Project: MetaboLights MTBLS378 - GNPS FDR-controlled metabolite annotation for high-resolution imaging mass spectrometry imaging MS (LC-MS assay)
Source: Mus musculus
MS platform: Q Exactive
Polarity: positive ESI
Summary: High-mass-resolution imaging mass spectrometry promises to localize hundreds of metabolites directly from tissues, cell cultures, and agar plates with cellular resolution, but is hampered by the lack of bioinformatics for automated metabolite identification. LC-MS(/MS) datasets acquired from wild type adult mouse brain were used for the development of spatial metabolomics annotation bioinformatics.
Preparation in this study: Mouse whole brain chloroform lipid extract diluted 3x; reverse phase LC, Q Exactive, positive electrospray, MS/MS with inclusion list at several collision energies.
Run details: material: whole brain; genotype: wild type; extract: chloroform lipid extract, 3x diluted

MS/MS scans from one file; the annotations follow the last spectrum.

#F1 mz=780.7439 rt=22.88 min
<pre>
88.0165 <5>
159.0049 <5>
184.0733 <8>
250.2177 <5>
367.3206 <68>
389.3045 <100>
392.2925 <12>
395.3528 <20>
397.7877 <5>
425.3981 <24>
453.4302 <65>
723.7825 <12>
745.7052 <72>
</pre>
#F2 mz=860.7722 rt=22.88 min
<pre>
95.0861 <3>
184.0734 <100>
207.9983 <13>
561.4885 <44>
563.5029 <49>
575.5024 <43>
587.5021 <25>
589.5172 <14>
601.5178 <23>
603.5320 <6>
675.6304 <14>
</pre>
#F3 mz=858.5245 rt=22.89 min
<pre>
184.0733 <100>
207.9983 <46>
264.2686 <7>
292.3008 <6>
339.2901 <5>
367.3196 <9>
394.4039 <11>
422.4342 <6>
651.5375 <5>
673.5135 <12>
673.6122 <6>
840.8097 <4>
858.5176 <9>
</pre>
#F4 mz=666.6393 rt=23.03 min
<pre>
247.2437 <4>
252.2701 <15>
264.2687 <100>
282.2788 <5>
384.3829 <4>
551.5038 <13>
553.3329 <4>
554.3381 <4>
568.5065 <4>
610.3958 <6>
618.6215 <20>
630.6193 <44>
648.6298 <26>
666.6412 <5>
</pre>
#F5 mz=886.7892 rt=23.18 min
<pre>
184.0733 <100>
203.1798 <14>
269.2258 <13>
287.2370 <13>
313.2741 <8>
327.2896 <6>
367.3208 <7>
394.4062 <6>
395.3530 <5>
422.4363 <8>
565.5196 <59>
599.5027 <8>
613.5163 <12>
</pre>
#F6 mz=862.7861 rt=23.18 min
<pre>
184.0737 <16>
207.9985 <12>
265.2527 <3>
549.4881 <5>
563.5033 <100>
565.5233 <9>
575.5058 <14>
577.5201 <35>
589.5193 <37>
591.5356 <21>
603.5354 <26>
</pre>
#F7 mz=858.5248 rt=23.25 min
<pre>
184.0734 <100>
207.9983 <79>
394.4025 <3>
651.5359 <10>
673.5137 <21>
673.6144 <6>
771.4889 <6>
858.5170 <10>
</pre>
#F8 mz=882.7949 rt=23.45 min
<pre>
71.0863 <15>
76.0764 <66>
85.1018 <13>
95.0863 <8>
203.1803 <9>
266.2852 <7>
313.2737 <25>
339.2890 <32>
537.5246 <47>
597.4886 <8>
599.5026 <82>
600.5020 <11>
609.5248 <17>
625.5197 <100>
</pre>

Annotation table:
F1 (780.7439): Ion formula probably C49H98NO5+.
F2 (860.7722): Level 3: TG 51:3 | C54H98O6 | [M+NH4]+.
F3 (858.5245): Composition C46H78NNaO10P+; not identified further. Class: Glycerophospholipids.
F4 (666.6393): Ion C42H84NO4+, likely [M+H]+ of C42H83NO4; structure open. Class: Sphingolipids.
F5 (886.7892): Lipid: TG 53:4 (C56H100O6, [M+NH4]+).
F6 (862.7861): triacylglycerol; TG 51:2; C54H100O6; [M+NH4]+.
F7 (858.5248): Composition C46H78NNaO10P+; not identified further. Class: Glycerophospholipids.
F8 (882.7949): Composition C57H104NO5+; not identified further. Class: Glycerolipids.
